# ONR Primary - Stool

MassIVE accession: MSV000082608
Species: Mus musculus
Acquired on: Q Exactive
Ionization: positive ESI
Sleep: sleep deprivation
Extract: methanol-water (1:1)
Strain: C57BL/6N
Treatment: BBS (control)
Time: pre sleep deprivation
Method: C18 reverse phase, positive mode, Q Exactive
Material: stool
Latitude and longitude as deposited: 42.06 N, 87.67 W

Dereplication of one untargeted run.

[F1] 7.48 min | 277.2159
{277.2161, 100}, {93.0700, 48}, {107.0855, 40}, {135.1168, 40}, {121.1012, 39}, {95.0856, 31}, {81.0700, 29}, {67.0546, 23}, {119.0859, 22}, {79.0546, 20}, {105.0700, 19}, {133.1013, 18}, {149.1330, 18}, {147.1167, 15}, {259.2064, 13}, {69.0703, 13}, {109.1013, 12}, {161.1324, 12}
The ion is C18H29O2+. Estimated probability 1.00.
Annotated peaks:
  277.2161 = C18H29O2+ precursor
  259.2064 = C18H27O+
  161.1324 = C12H17+
  149.1330 = C11H17+
  147.1167 = C11H15+
  135.1168 = C10H15+
  133.1013 = C10H13+
  121.1012 = C9H13+
  119.0859 = C9H11+
  109.1013 = C8H13+
  107.0855 = C8H11+
  105.0700 = C8H9+
  95.0856 = C7H11+
  93.0700 = C7H9+
  81.0700 = C6H9+
  79.0546 = C6H7+
  69.0703 = C5H9+
  67.0546 = C5H7+

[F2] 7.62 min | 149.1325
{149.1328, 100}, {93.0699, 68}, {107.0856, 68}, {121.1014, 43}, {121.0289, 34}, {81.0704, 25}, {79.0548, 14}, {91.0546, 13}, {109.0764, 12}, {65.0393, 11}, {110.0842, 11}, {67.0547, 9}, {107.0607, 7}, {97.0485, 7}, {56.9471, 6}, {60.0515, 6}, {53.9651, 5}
The ion is C11H17+. Estimated probability 1.00.
Annotated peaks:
  149.1328 = C11H17+ precursor
  121.1014 = C9H13+
  107.0856 = C8H11+
  93.0699 = C7H9+
  91.0546 = C7H7+
  81.0704 = C6H9+
  79.0548 = C6H7+
  67.0547 = C5H7+
  65.0393 = C5H5+

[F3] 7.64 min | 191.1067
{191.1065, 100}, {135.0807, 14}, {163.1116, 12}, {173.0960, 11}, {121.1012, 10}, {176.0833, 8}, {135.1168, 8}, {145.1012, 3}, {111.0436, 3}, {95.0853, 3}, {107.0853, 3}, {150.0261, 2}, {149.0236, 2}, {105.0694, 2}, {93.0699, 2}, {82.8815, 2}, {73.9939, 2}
The ion is C12H15O2+. Estimated probability 1.00.
Annotated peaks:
  191.1065 = C12H15O2+ precursor
  176.0833 = C11H12O2+•
  173.0960 = C12H13O+
  163.1116 = C11H15O+
  145.1012 = C11H13+
  135.1168 = C10H15+
  135.0807 = C9H11O+
  121.1012 = C9H13+
  111.0436 = C6H7O2+
  107.0853 = C8H11+
  105.0694 = C8H9+
  95.0853 = C7H11+
  93.0699 = C7H9+

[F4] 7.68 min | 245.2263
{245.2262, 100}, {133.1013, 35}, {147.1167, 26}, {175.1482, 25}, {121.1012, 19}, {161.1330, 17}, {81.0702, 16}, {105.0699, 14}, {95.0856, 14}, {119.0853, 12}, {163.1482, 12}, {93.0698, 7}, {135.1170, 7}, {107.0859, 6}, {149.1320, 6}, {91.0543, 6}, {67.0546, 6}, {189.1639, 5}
The ion is C18H29+. Estimated probability 1.00.
Annotated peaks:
  245.2262 = C18H29+ precursor
  189.1639 = C14H21+
  175.1482 = C13H19+
  163.1482 = C12H19+
  161.1330 = C12H17+
  149.1320 = C11H17+
  147.1167 = C11H15+
  135.1170 = C10H15+
  133.1013 = C10H13+
  121.1012 = C9H13+
  119.0853 = C9H11+
  107.0859 = C8H11+
  105.0699 = C8H9+
  95.0856 = C7H11+
  93.0698 = C7H9+
  91.0543 = C7H7+
  81.0702 = C6H9+
  67.0546 = C5H7+

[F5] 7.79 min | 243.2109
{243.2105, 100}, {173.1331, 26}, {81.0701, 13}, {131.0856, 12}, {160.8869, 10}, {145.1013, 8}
The ion is C18H27+. Estimated probability 0.99.
Annotated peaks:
  243.2105 = C18H27+ precursor
  173.1331 = C13H17+
  145.1013 = C11H13+
  131.0856 = C10H11+
  81.0701 = C6H9+

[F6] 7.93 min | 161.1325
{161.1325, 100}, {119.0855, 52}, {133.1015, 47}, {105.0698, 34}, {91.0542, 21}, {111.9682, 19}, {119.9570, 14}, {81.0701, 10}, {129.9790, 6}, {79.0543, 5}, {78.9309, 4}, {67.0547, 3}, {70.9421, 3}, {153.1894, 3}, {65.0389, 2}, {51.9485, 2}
The ion is C12H17+. Estimated probability 1.00.
Annotated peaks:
  161.1325 = C12H17+ precursor
  133.1015 = C10H13+
  119.0855 = C9H11+
  105.0698 = C8H9+
  91.0542 = C7H7+
  81.0701 = C6H9+
  79.0543 = C6H7+
  67.0547 = C5H7+
  65.0389 = C5H5+
Chance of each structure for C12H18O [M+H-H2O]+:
  CC1(C)C2CC=C(C3(O)CC3)C1C2 (0.06)
  2-ethenyl-6-ethylidenebicyclo[2.2.2]octan-2-ol, C=CC1(O)CC2CCC1C(=CC)C2 (0.06)
  none of these (0.88)

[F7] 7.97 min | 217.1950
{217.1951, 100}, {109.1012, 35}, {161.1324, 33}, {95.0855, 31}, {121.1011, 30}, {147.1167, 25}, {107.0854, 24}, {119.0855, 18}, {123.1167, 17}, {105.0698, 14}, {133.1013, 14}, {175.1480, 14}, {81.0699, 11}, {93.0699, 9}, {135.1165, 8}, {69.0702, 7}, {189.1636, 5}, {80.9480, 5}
The ion is C16H25+. Estimated probability 1.00.
Annotated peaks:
  217.1951 = C16H25+ precursor
  189.1636 = C14H21+
  175.1480 = C13H19+
  161.1324 = C12H17+
  147.1167 = C11H15+
  135.1165 = C10H15+
  133.1013 = C10H13+
  123.1167 = C9H15+
  121.1011 = C9H13+
  119.0855 = C9H11+
  109.1012 = C8H13+
  107.0854 = C8H11+
  105.0698 = C8H9+
  95.0855 = C7H11+
  93.0699 = C7H9+
  81.0699 = C6H9+
  69.0702 = C5H9+

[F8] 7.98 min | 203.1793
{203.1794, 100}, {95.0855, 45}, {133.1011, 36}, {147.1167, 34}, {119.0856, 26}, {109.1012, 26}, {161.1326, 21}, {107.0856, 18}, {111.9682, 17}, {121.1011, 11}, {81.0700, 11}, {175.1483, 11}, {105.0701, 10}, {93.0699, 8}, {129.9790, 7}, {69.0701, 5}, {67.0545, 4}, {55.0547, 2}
The ion is C15H23+. Estimated probability 1.00.
Annotated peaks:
  203.1794 = C15H23+ precursor
  175.1483 = C13H19+
  161.1326 = C12H17+
  147.1167 = C11H15+
  133.1011 = C10H13+
  121.1011 = C9H13+
  119.0856 = C9H11+
  109.1012 = C8H13+
  107.0856 = C8H11+
  105.0701 = C8H9+
  95.0855 = C7H11+
  93.0699 = C7H9+
  81.0700 = C6H9+
  69.0701 = C5H9+
  67.0545 = C5H7+
  55.0547 = C4H7+

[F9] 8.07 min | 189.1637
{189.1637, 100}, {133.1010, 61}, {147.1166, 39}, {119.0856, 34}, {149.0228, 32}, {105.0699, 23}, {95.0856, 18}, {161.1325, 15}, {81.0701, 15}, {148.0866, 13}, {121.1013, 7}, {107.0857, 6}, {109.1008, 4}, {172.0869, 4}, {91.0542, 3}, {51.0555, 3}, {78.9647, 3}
The ion is C14H21+. Estimated probability 1.00.
Annotated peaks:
  189.1637 = C14H21+ precursor
  161.1325 = C12H17+
  147.1166 = C11H15+
  133.1010 = C10H13+
  121.1013 = C9H13+
  119.0856 = C9H11+
  109.1008 = C8H13+
  107.0857 = C8H11+
  105.0699 = C8H9+
  95.0856 = C7H11+
  91.0542 = C7H7+
  81.0701 = C6H9+

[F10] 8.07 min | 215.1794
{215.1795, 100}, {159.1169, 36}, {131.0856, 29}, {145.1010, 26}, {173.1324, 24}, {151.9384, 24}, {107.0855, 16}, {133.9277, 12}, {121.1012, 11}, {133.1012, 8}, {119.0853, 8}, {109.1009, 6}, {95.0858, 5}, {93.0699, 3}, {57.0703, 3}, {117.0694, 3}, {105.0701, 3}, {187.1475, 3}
The ion is C16H23+. Estimated probability 1.00.
Annotated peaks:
  215.1795 = C16H23+ precursor
  187.1475 = C14H19+
  173.1324 = C13H17+
  159.1169 = C12H15+
  145.1010 = C11H13+
  133.1012 = C10H13+
  131.0856 = C10H11+
  121.1012 = C9H13+
  119.0853 = C9H11+
  117.0694 = C9H9+
  109.1009 = C8H13+
  107.0855 = C8H11+
  105.0701 = C8H9+
  95.0858 = C7H11+
  93.0699 = C7H9+
  57.0703 = C4H9+

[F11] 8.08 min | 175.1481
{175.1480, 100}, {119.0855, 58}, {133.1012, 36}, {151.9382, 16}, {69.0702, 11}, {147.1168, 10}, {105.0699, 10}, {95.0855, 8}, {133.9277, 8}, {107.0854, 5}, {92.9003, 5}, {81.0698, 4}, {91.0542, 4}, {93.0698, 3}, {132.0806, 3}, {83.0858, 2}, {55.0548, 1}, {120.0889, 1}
The ion is C13H19+. Estimated probability 1.00.
Annotated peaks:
  175.1480 = C13H19+ precursor
  147.1168 = C11H15+
  133.1012 = C10H13+
  119.0855 = C9H11+
  107.0854 = C8H11+
  105.0699 = C8H9+
  95.0855 = C7H11+
  93.0698 = C7H9+
  91.0542 = C7H7+
  81.0698 = C6H9+
  69.0702 = C5H9+
Chance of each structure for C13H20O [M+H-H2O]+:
  2,5,5-trimethyl-1,3,6,7-tetrahydronaphthalen-2-ol, CC1(O)CC=C2C(=CCCC2(C)C)C1 (0.12)
  CC1=CC2=CC(O)CC(C)(C)C2CC1 (in silico) (0.03)
  none of these (0.85)

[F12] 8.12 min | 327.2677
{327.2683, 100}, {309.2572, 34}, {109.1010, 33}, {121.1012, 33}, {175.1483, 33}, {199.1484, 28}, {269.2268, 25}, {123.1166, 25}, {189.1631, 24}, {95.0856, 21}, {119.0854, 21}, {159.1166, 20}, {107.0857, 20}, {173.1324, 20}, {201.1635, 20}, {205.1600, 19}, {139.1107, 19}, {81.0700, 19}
The ion is C23H35O+. Estimated probability 0.99.
Annotated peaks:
  327.2683 = C23H35O+ precursor
  309.2572 = C23H33+
  269.2268 = C20H29+
  201.1635 = C15H21+
  199.1484 = C15H19+
  189.1631 = C14H21+
  175.1483 = C13H19+
  173.1324 = C13H17+
  159.1166 = C12H15+
  123.1166 = C9H15+
  121.1012 = C9H13+
  119.0854 = C9H11+
  109.1010 = C8H13+
  107.0857 = C8H11+
  95.0856 = C7H11+
  81.0700 = C6H9+

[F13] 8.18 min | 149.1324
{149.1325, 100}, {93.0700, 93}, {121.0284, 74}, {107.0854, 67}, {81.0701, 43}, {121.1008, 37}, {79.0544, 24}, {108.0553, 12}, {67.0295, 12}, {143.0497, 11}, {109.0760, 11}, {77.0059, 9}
The ion is C11H17+. Estimated probability 1.00.
Annotated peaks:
  149.1325 = C11H17+ precursor
  121.1008 = C9H13+
  107.0854 = C8H11+
  93.0700 = C7H9+
  81.0701 = C6H9+
  79.0544 = C6H7+

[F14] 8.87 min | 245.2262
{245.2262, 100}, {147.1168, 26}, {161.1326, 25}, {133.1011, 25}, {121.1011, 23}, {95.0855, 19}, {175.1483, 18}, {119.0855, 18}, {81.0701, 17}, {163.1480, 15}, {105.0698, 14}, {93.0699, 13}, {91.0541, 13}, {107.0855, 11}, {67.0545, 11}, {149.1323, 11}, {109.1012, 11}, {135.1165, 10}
The ion is C18H29+. Estimated probability 1.00.
Annotated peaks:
  245.2262 = C18H29+ precursor
  175.1483 = C13H19+
  163.1480 = C12H19+
  161.1326 = C12H17+
  149.1323 = C11H17+
  147.1168 = C11H15+
  135.1165 = C10H15+
  133.1011 = C10H13+
  121.1011 = C9H13+
  119.0855 = C9H11+
  109.1012 = C8H13+
  107.0855 = C8H11+
  105.0698 = C8H9+
  95.0855 = C7H11+
  93.0699 = C7H9+
  91.0541 = C7H7+
  81.0701 = C6H9+
  67.0545 = C5H7+

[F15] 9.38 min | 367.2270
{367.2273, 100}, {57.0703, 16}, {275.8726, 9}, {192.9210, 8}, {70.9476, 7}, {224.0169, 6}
Unknown.

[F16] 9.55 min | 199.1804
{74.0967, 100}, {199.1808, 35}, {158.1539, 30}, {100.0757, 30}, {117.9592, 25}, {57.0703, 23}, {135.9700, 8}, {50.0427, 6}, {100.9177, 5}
The ion is C11H23N2O+. Class: Organic carbonic acids and derivatives. Estimated probability 1.00.
Annotated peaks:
  199.1808 = C11H23N2O+ precursor
  158.1539 = C9H20NO+
  100.0757 = C5H10NO+
  74.0967 = C4H12N+
  57.0703 = C4H9+

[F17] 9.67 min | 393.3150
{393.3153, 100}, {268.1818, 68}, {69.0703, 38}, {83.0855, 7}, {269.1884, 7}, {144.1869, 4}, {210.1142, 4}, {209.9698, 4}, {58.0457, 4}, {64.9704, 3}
The ion is C28H41O+. Class: Steroids and steroid derivatives. Estimated probability 0.91.
Annotated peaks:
  393.3153 = C28H41O+ precursor
  268.1818 = C19H24O+•
  83.0855 = C6H11+
  69.0703 = C5H9+
Chance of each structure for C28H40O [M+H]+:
  CC(C)C(C)C=CC(C)C1CC=C2C3=C(CCC21C)C1(C)CCC(=O)C=C1CC3 (in silico) (0.10)
  none of these (0.90)
